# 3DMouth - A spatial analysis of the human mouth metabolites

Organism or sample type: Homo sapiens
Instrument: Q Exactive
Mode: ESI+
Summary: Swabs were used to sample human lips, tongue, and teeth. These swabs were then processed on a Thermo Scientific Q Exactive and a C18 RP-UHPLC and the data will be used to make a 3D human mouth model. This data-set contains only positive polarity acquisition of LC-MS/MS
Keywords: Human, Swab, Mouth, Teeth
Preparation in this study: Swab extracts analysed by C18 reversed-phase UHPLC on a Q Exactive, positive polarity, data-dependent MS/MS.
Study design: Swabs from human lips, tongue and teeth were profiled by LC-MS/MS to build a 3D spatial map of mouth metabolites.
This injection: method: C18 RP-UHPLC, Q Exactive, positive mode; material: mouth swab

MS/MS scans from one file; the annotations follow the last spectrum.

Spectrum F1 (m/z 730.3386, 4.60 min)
107.070:10 C4H11O3+,
111.044:20 C6H7O2+,
155.070:100,
173.081:37,
217.107:58,
219.076:63 C11H11N2O3+,
261.133:15,
281.113:16,
433.206:41,
713.311:22 C38H42FN6O7+ (loss of NH3)
Spectrum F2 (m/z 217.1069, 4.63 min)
83.050:17 C5H7O+,
89.060:12 C4H9O2+,
101.060:16 C5H9O2+,
111.044:57 C6H7O2+,
129.055:31 C6H9O3+ (loss of C4H8O2),
155.070:100,
156.073:11,
173.081:97 C8H13O4+ (loss of C2H4O),
174.084:11,
217.107:76 C10H17O5+ precursor
Spectrum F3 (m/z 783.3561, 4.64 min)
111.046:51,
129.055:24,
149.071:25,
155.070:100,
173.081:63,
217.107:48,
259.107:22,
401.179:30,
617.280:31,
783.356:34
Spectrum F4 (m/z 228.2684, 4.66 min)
116.144:20 C7H18N+,
117.147:2,
144.174:1,
228.268:100 C15H34N+ precursor
Spectrum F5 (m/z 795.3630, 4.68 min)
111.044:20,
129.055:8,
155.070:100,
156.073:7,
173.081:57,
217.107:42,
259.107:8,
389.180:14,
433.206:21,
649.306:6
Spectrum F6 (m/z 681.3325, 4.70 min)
111.044:35 C6H7O2+,
115.075:11 C6H11O2+,
129.055:10 C6H9O3+,
143.070:14 C7H11O3+,
155.070:100,
161.081:11 C7H13O4+,
173.081:23 C8H13O4+,
187.096:41 C9H15O4+,
217.107:34 C10H17O5+,
433.206:29 C20H33O10+
Spectrum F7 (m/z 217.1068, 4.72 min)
83.050:16 C5H7O+,
89.060:12 C4H9O2+,
101.060:15 C5H9O2+,
111.044:57 C6H7O2+,
129.055:27 C6H9O3+ (loss of C4H8O2),
155.070:100,
156.073:11,
173.081:95 C8H13O4+ (loss of C2H4O),
199.096:11 C10H15O4+ (loss of H2O),
217.107:79 C10H17O5+ precursor
Spectrum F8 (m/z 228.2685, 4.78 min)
85.102:1,
116.143:22 C7H18N+,
117.147:2,
144.175:1,
187.120:1,
228.268:100 C15H34N+ precursor
Spectrum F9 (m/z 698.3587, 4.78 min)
111.044:35 C6H7O2+,
115.075:12 C6H11O2+,
143.070:17 C7H11O3+,
155.070:100,
161.081:15 C7H13O4+,
173.081:26 C8H13O4+,
187.096:48 C9H15O4+,
217.107:40 C10H17O5+,
403.195:13 C19H31O9+,
433.206:42 C20H33O10+
Spectrum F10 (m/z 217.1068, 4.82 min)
83.050:15 C5H7O+,
89.060:12 C4H9O2+,
101.060:16 C5H9O2+,
111.044:55 C6H7O2+,
129.055:27 C6H9O3+ (loss of C4H8O2),
155.070:100,
156.073:11,
173.081:95 C8H13O4+ (loss of C2H4O),
199.096:11 C10H15O4+ (loss of H2O),
217.107:79 C10H17O5+ precursor
Spectrum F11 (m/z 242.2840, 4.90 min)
85.102:1 C6H13+,
102.128:2 C6H16N+,
158.190:3 C10H24N+ (loss of C6H12),
186.221:10 C12H28N+ (loss of C4H8),
187.225:2,
242.284:100 C16H36N+ precursor
Spectrum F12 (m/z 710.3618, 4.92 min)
111.044:12 C6H7O2+,
155.070:100,
156.073:11,
173.081:29 C8H13O4+,
217.107:35 C10H17O5+,
261.133:7 C12H21O6+,
649.305:17 C30H49O15+ (loss of C2H7NO),
650.309:11,
693.332:21 C32H53O16+ (loss of NH3),
694.335:9
Spectrum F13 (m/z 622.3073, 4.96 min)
111.044:14 C6H7O2+,
129.055:6 C6H9O3+,
155.070:100,
156.073:9,
173.081:46 C8H13O4+,
217.107:54 C10H17O5+,
218.110:7,
389.180:7 C18H29O9+,
605.279:55 C28H45O14+ (loss of NH3),
606.283:22
Spectrum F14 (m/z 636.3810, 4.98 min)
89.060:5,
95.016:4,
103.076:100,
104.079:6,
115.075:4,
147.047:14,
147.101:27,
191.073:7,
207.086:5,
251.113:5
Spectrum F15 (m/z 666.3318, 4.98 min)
111.044:13 C6H7O2+,
155.070:100,
156.073:9,
173.081:27 C8H13O4+,
217.107:36 C10H17O5+,
344.130:7 C22H18NO3+,
389.180:6 C18H29O9+,
605.280:7 C28H45O14+ (loss of C2H7NO),
649.305:56 C30H49O15+ (loss of NH3),
650.308:24
Spectrum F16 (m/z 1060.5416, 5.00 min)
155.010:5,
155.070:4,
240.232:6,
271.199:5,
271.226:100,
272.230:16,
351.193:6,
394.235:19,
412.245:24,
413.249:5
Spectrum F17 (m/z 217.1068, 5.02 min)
83.050:15 C5H7O+,
89.060:10 C4H9O2+,
101.060:15 C5H9O2+,
111.044:49 C6H7O2+,
129.055:28 C6H9O3+ (loss of C4H8O2),
155.070:100,
156.073:11,
173.081:81 C8H13O4+ (loss of C2H4O),
199.096:9 C10H15O4+ (loss of H2O),
217.107:76 C10H17O5+ precursor
Spectrum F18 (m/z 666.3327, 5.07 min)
83.050:6 C5H7O+,
111.044:14 C6H7O2+,
155.070:100,
156.073:9,
173.081:26 C8H13O4+,
217.107:32 C10H17O5+,
389.180:4 C18H29O9+,
605.280:5 C28H45O14+ (loss of C2H7NO),
649.305:41 C30H49O15+ (loss of NH3),
650.309:18
Spectrum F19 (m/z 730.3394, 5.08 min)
111.045:20 C3H8FO3+,
155.070:100,
173.081:38 C8H13O4+,
217.107:56,
219.076:62 C11H11N2O3+,
261.133:13,
281.113:19,
433.206:44,
434.210:13,
713.312:18 C38H42FN6O7+ (loss of NH3)
Spectrum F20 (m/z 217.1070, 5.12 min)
83.050:15 C5H7O+,
89.060:11 C4H9O2+,
101.060:16 C5H9O2+,
111.044:53 C6H7O2+,
129.055:29 C6H9O3+ (loss of C4H8O2),
155.070:100,
156.073:11,
173.081:89 C8H13O4+ (loss of C2H4O),
174.084:10,
217.107:74 C10H17O5+ precursor

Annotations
F1 (730.3386): Precursor ion composition C38H45FN7O7+; no structure assigned.
F2 (217.1069): Composition C10H17O5+; not identified further. Possibly formed in the source.
F3 (783.3561): No confident match or formula.
F4 (228.2684): Composition C15H34N+; not identified further. Likely class: Organonitrogen compounds.
F5 (795.3630): Not annotated.
F6 (681.3325): C31H53O16+; most likely C31H52O16 as [M+H]+. No structure assigned. Likely class: Carboxylic acids and derivatives.
F7 (217.1068): Composition C10H17O5+; not identified further.
F8 (228.2685): Composition C15H34N+; not identified further. Likely class: Organonitrogen compounds.
F9 (698.3587): C31H56NO16+; most likely C31H52O16 as [M+NH4]+. No structure assigned. Likely class: Carboxylic acids and derivatives.
F10 (217.1068): Composition C10H17O5+; not identified further.
F11 (242.2840): Composition C16H36N+; not identified further. Likely class: Organonitrogen compounds.
F12 (710.3618): C32H56NO16+; most likely C32H52O16 as [M+NH4]+. No structure assigned. Likely class: Carboxylic acids and derivatives.
F13 (622.3073): C28H48NO14+; most likely C28H44O14 as [M+NH4]+. No structure assigned. Likely class: Carboxylic acids and derivatives.
F14 (636.3810): No confident match or formula.
F15 (666.3318): C30H52NO15+; most likely C30H48O15 as [M+NH4]+. No structure assigned. Likely class: Carboxylic acids and derivatives.
Structure candidates for C30H48O15 [M+NH4]+, most likely first: O=C1CCCCC(=O)OCCOCCOC(=O)CCCCC(=O)OCCOCCOC(=O)CCCCC(=O)OCCOCCO1 (in silico): 21%; something else: 79%
F16 (1060.5416): Unassigned.
F17 (217.1068): Composition C10H17O5+; not identified further. Possibly formed in the source.
F18 (666.3327): C30H52NO15+; most likely C30H48O15 as [M+NH4]+. No structure assigned. Likely class: Carboxylic acids and derivatives.
Structure candidates for C30H48O15 [M+NH4]+, most likely first: O=C1CCCCC(=O)OCCOCCOC(=O)CCCCC(=O)OCCOCCOC(=O)CCCCC(=O)OCCOCCO1 (in silico): 21%; something else: 79%
F19 (730.3394): Level 4: C38H44FN7O7 | [M+H]+.
F20 (217.1070): Composition C10H17O5+; not identified further. Possibly formed in the source.
